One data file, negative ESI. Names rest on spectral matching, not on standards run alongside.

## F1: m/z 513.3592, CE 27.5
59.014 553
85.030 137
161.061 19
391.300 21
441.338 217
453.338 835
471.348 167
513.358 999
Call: Ion formula C32H49O5-; adduct and structure open.
Fragment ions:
m/z 59.014 C2H3O2-
m/z 85.030 C4H5O2-
m/z 441.338 C29H45O3- (C3H4O2 lost)
m/z 453.338 C30H45O3- (C2H4O2 lost)
m/z 471.348 C30H47O4- (C2H2O lost)
m/z 513.358 C32H49O5- (precursor)

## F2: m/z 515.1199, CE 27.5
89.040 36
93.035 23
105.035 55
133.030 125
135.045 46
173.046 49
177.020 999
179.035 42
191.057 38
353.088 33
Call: C25H23O12-; most likely C25H24O12 as [M-H]-. No structure assigned. Likely class: Coumarins and derivatives.
Fragment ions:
m/z 105.035 C7H5O-
m/z 133.030 C8H5O2-
m/z 135.045 C8H7O2-
m/z 173.046 C7H9O5-
m/z 177.020 C9H5O4-
m/z 179.035 C9H7O4-

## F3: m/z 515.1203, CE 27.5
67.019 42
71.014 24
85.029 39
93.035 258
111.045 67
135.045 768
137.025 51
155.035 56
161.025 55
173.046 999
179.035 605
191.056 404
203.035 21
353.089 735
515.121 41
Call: [M-H]-, C25H24O12, O=C(C=Cc1ccc(O)c(O)c1)OC1CC(O)(C(=O)O)CC(O)C1OC(=O)C=Cc1ccc(O)c(O)c1, 3,4-di-O-caffeoylquinic acid [level 2]. (Organic oxygen compounds > Organooxygen compounds).
Fragment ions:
m/z 67.019 C4H3O-
m/z 71.014 C3H3O2-
m/z 85.029 C4H5O2-
m/z 93.035 C6H5O-
m/z 111.045 C6H7O2-
m/z 135.045 C8H7O2- (*C=Cc1ccc(O)c(O)c1)
m/z 137.025 C7H5O3-
m/z 155.035 C7H7O4-
m/z 161.025 C9H5O3- (*C(=O)C=Cc1ccc(O)c(O)c1)
m/z 173.046 C7H9O5-
m/z 179.035 C9H7O4- caffeate
m/z 191.056 C7H11O6- quinate
m/z 203.035 C11H7O4-
m/z 353.089 C16H17O9-
m/z 515.121 C25H23O12- (precursor)

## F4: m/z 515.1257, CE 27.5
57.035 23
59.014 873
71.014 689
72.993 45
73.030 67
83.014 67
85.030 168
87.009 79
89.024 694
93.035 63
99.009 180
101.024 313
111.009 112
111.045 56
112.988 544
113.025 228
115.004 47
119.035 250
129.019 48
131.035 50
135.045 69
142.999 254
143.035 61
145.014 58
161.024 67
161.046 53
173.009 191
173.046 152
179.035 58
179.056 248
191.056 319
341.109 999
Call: Ion formula C18H27O17-; adduct and structure open.
Fragment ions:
m/z 59.014 C2H3O2-
m/z 71.014 C3H3O2-
m/z 72.993 C2HO3-
m/z 73.030 C3H5O2-
m/z 83.014 C4H3O2-
m/z 85.030 C4H5O2-
m/z 87.009 C3H3O3-
m/z 89.024 C3H5O3-
m/z 93.035 C6H5O-
m/z 99.009 C4H3O3-
m/z 101.024 C4H5O3-
m/z 111.009 C5H3O3-
m/z 111.045 C6H7O2-
m/z 112.988 C4HO4-
m/z 113.025 C5H5O3-
m/z 115.004 C4H3O4-
m/z 119.035 C4H7O4-
m/z 129.019 C5H5O4-
m/z 131.035 C5H7O4-
m/z 135.045 C8H7O2-
m/z 142.999 C5H3O5-
m/z 143.035 C6H7O4-
m/z 145.014 C5H5O5-
m/z 161.024 C9H5O3-
m/z 161.046 C6H9O5-
m/z 173.009 C6H5O6-
m/z 173.046 C7H9O5-
m/z 179.035 C9H7O4-
m/z 179.056 C6H11O6-
m/z 191.056 C7H11O6-
m/z 341.109 C12H21O11-

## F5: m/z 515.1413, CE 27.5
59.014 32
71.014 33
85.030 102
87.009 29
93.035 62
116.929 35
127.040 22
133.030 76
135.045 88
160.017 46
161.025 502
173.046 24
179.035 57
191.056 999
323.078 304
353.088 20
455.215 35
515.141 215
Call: Ion formula C22H27O14-; adduct and structure open.
Fragment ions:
m/z 85.030 C4H5O2-
m/z 93.035 C6H5O-
m/z 133.030 C8H5O2-
m/z 135.045 C8H7O2-
m/z 161.025 C9H5O3-
m/z 179.035 C9H7O4-
m/z 191.056 C7H11O6-
m/z 323.078 C15H15O8-
m/z 515.141 C22H27O14- (precursor)

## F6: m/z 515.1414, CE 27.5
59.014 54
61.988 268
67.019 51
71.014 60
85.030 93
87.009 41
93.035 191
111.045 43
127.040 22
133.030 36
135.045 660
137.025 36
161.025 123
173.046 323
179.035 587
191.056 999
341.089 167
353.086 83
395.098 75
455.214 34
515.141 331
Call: Ion formula C22H27O14-; adduct and structure open.
Fragment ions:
m/z 59.014 C2H3O2-
m/z 67.019 C4H3O-
m/z 71.014 C3H3O2-
m/z 85.030 C4H5O2-
m/z 87.009 C3H3O3-
m/z 93.035 C6H5O-
m/z 111.045 C6H7O2-
m/z 135.045 C8H7O2-
m/z 161.025 C9H5O3-
m/z 173.046 C7H9O5-
m/z 179.035 C9H7O4-
m/z 191.056 C7H11O6-
m/z 341.089 C15H17O9-
m/z 395.098 C18H19O10-
m/z 515.141 C22H27O14- (precursor)

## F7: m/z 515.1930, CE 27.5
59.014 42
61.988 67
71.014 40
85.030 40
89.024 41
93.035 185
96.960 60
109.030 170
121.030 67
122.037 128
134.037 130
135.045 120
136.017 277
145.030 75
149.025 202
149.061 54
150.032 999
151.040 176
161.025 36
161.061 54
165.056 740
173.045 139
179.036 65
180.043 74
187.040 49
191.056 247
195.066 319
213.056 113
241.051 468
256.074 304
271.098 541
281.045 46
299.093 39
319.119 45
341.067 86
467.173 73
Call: C27H31O10-; most likely C27H32O10 as [M-H]-. No structure assigned.
Ranked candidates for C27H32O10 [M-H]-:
COc1cc(C(O)C(CO)Oc2ccc(C(O)C(CO)c3ccc(O)c(OC)c3)cc2OC)ccc1O: 0.43
COc1cc(C(O)C(CO)Oc2ccc(C(O)C(CO)Oc3ccccc3OC)cc2OC)ccc1O: 0.04
other: 0.53
Fragment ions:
m/z 59.014 C2H3O2-
m/z 71.014 C3H3O2-
m/z 85.030 C4H5O2-
m/z 89.024 C3H5O3-
m/z 93.035 C6H5O-
m/z 109.030 C6H5O2-
m/z 121.030 C7H5O2-
m/z 122.037 C7H6O2-•
m/z 134.037 C8H6O2-•
m/z 135.045 C8H7O2-
m/z 136.017 C7H4O3-•
m/z 145.030 C9H5O2-
m/z 149.025 C8H5O3-
m/z 149.061 C9H9O2-
m/z 150.032 C8H6O3-•
m/z 151.040 C8H7O3-
m/z 161.061 C10H9O2-
m/z 165.056 C9H9O3-
m/z 173.045 C7H9O5-
m/z 179.036 C9H7O4-
m/z 187.040 C11H7O3-
m/z 191.056 C7H11O6-
m/z 195.066 C10H11O4-
m/z 213.056 C13H9O3-
m/z 241.051 C14H9O4-
m/z 256.074 C15H12O4-•
m/z 271.098 C16H15O4-
m/z 281.045 C16H9O5-
m/z 319.119 C17H19O6-
m/z 341.067 C18H13O7-

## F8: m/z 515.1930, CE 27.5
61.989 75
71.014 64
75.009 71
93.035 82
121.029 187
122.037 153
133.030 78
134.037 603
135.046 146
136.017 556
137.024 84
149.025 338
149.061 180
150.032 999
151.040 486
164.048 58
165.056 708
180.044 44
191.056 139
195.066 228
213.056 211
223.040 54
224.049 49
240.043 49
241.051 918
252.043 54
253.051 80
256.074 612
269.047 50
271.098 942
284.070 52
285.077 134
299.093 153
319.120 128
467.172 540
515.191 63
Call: C27H31O10-; most likely C27H32O10 as [M-H]-. No structure assigned.
Ranked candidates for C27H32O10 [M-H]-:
COc1cc(C(O)C(CO)Oc2ccc(C(O)C(CO)c3ccc(O)c(OC)c3)cc2OC)ccc1O: 0.43
COc1cc(C(O)C(CO)Oc2ccc(C(O)C(CO)Oc3ccccc3OC)cc2OC)ccc1O: 0.04
other: 0.53
Fragment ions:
m/z 71.014 C3H3O2-
m/z 75.009 C2H3O3-
m/z 93.035 C6H5O-
m/z 121.029 C7H5O2-
m/z 122.037 C7H6O2-•
m/z 133.030 C8H5O2-
m/z 134.037 C8H6O2-•
m/z 135.046 C8H7O2-
m/z 136.017 C7H4O3-•
m/z 137.024 C7H5O3-
m/z 149.025 C8H5O3-
m/z 149.061 C9H9O2-
m/z 150.032 C8H6O3-•
m/z 151.040 C8H7O3-
m/z 165.056 C9H9O3-
m/z 191.056 C7H11O6-
m/z 195.066 C10H11O4-
m/z 213.056 C13H9O3-
m/z 241.051 C14H9O4-
m/z 253.051 C15H9O4-
m/z 256.074 C15H12O4-•
m/z 271.098 C16H15O4-
m/z 285.077 C16H13O5-
m/z 299.093 C17H15O5-
m/z 319.120 C17H19O6-
m/z 467.172 C26H27O8- (CH4O2 lost)
m/z 515.191 C27H31O10- (precursor)

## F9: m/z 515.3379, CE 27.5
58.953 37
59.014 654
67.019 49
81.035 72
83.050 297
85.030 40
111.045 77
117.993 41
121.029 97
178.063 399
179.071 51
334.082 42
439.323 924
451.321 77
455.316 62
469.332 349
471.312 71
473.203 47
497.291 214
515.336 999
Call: Ion formula C31H47O6-; adduct and structure open.
Fragment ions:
m/z 59.014 C2H3O2-
m/z 67.019 C4H3O-
m/z 81.035 C5H5O-
m/z 83.050 C5H7O-
m/z 85.030 C4H5O2-
m/z 111.045 C6H7O2-
m/z 121.029 C7H5O2-
m/z 178.063 C10H10O3-•
m/z 179.071 C10H11O3-
m/z 439.323 C29H43O3- (C2H4O3 lost)
m/z 451.321 C30H43O3- (CH2O2 + H2O lost)
m/z 455.316 C29H43O4- (C2H4O2 lost)
m/z 469.332 C30H45O4- (CH2O2 lost)
m/z 471.312 C29H43O5- (C2H4O lost)
m/z 515.336 C31H47O6- (precursor)

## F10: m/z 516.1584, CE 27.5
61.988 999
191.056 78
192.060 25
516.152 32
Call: Not annotated.

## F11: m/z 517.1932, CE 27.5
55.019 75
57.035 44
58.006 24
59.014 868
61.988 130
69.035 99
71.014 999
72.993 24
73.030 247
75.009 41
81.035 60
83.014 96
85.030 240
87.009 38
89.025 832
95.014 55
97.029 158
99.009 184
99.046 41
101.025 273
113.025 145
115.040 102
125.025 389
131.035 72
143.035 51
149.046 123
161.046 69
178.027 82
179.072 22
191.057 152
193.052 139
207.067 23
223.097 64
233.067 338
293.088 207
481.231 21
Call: Ion formula C23H33O13-; adduct and structure open.
Fragment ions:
m/z 55.019 C3H3O-
m/z 57.035 C3H5O-
m/z 59.014 C2H3O2-
m/z 69.035 C4H5O-
m/z 71.014 C3H3O2-
m/z 73.030 C3H5O2-
m/z 75.009 C2H3O3-
m/z 81.035 C5H5O-
m/z 83.014 C4H3O2-
m/z 85.030 C4H5O2-
m/z 89.025 C3H5O3-
m/z 95.014 C5H3O2-
m/z 97.029 C5H5O2-
m/z 99.009 C4H3O3-
m/z 99.046 C5H7O2-
m/z 101.025 C4H5O3-
m/z 113.025 C5H5O3-
m/z 115.040 C5H7O3-
m/z 125.025 C6H5O3-
m/z 131.035 C5H7O4-
m/z 143.035 C6H7O4-
m/z 149.046 C5H9O5-
m/z 161.046 C6H9O5-
m/z 191.057 C7H11O6-
m/z 193.052 C10H9O4-
m/z 223.097 C12H15O4-
m/z 233.067 C9H13O7-
m/z 293.088 C11H17O9-

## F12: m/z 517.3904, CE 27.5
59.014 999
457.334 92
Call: Ion formula C32H53O5-; adduct and structure open.
Fragment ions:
m/z 59.014 C2H3O2-
m/z 457.334 C29H45O4- (C3H8O lost)

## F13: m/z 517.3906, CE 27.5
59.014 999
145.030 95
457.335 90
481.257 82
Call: Ion formula C32H53O5-; adduct and structure open.
Fragment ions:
m/z 59.014 C2H3O2-
m/z 145.030 C9H5O2-

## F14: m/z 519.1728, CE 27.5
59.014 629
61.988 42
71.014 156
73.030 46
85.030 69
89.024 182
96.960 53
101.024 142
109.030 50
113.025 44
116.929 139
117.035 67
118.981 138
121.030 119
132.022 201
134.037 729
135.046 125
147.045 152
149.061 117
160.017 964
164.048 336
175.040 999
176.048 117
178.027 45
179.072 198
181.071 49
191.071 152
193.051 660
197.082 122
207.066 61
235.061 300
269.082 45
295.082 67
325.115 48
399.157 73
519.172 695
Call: C22H31O14-; most likely C22H32O14 as [M-H]-. No structure assigned. Likely class: Fatty Acyls.
Ranked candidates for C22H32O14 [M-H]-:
COc1cc(C=CC(=O)OCC2OC(OCC(O)C(O)C(O)C(O)CO)C(O)C(O)C2O)ccc1O (in silico): 0.11
other: 0.89
Fragment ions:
m/z 59.014 C2H3O2-
m/z 71.014 C3H3O2-
m/z 73.030 C3H5O2-
m/z 85.030 C4H5O2-
m/z 89.024 C3H5O3-
m/z 101.024 C4H5O3-
m/z 109.030 C6H5O2-
m/z 113.025 C5H5O3-
m/z 117.035 C8H5O-
m/z 121.030 C7H5O2-
m/z 134.037 C8H6O2-•
m/z 135.046 C8H7O2-
m/z 147.045 C9H7O2-
m/z 149.061 C9H9O2-
m/z 164.048 C9H8O3-•
m/z 175.040 C10H7O3-
m/z 176.048 C10H8O3-•
m/z 179.072 C10H11O3-
m/z 181.071 C6H13O6-
m/z 191.071 C11H11O3-
m/z 193.051 C10H9O4-
m/z 197.082 C10H13O4-
m/z 207.066 C11H11O4-
m/z 235.061 C12H11O5-
m/z 269.082 C16H13O4-
m/z 295.082 C14H15O7-
m/z 325.115 C12H21O10-
m/z 519.172 C22H31O14- (precursor)

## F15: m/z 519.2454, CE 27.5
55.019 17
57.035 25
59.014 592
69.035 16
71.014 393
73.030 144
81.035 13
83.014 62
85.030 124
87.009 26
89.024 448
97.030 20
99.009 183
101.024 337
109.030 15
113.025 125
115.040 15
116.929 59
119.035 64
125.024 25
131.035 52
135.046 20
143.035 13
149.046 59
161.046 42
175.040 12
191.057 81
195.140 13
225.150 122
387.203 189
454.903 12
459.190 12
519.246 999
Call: C24H39O12-; most likely C24H40O12 as [M-H]-. No structure assigned.
Fragment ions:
m/z 57.035 C3H5O-
m/z 59.014 C2H3O2-
m/z 71.014 C3H3O2-
m/z 73.030 C3H5O2-
m/z 83.014 C4H3O2-
m/z 85.030 C4H5O2-
m/z 87.009 C3H3O3-
m/z 89.024 C3H5O3-
m/z 99.009 C4H3O3-
m/z 101.024 C4H5O3-
m/z 113.025 C5H5O3-
m/z 119.035 C4H7O4-
m/z 125.024 C6H5O3-
m/z 131.035 C5H7O4-
m/z 149.046 C5H9O5-
m/z 161.046 C6H9O5-
m/z 191.057 C7H11O6-
m/z 225.150 C13H21O3-
m/z 387.203 C19H31O8-
m/z 519.246 C24H39O12- (precursor)

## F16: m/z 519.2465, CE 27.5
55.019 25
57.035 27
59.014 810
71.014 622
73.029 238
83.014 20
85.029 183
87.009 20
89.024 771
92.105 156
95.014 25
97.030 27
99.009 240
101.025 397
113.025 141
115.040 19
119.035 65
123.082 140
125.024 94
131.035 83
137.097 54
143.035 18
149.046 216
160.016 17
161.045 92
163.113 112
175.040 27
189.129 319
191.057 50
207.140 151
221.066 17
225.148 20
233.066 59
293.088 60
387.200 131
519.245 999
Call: C24H39O12-; most likely C24H40O12 as [M-H]-. No structure assigned.
Fragment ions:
m/z 59.014 C2H3O2-
m/z 71.014 C3H3O2-
m/z 73.029 C3H5O2-
m/z 85.029 C4H5O2-
m/z 89.024 C3H5O3-
m/z 99.009 C4H3O3-
m/z 101.025 C4H5O3-
m/z 113.025 C5H5O3-
m/z 119.035 C4H7O4-
m/z 123.082 C8H11O-
m/z 125.024 C6H5O3-
m/z 131.035 C5H7O4-
m/z 137.097 C9H13O-
m/z 149.046 C5H9O5-
m/z 161.045 C6H9O5-
m/z 163.113 C11H15O-
m/z 189.129 C13H17O-
m/z 191.057 C7H11O6-
m/z 207.140 C13H19O2-
m/z 233.066 C9H13O7-
m/z 293.088 C11H17O9-
m/z 519.245 C24H39O12- (precursor)

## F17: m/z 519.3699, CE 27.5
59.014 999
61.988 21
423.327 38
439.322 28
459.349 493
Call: Ion formula C31H51O6-; adduct and structure open.
Fragment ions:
m/z 59.014 C2H3O2-
m/z 459.349 C29H47O4- (C2H4O2 lost)

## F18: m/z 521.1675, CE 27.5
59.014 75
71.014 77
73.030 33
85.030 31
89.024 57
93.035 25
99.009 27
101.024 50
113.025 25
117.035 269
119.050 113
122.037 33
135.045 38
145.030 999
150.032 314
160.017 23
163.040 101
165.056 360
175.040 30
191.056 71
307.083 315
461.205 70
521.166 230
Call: C25H29O12-; most likely C25H30O12 as [M-H]-. No structure assigned.
Fragment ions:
m/z 59.014 C2H3O2-
m/z 71.014 C3H3O2-
m/z 89.024 C3H5O3-
m/z 101.024 C4H5O3-
m/z 117.035 C8H5O-
m/z 119.050 C8H7O-
m/z 145.030 C9H5O2-
m/z 150.032 C8H6O3-•
m/z 163.040 C9H7O3-
m/z 165.056 C9H9O3-
m/z 191.056 C7H11O6-
m/z 307.083 C15H15O7-
m/z 521.166 C25H29O12- (precursor)

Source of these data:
Study organism: Crataegus pinnatifida
Acquired on: Q Exactive
Project: Reference metabolome of Crataegus pinnatifida, several tissues, redundant spectra removed
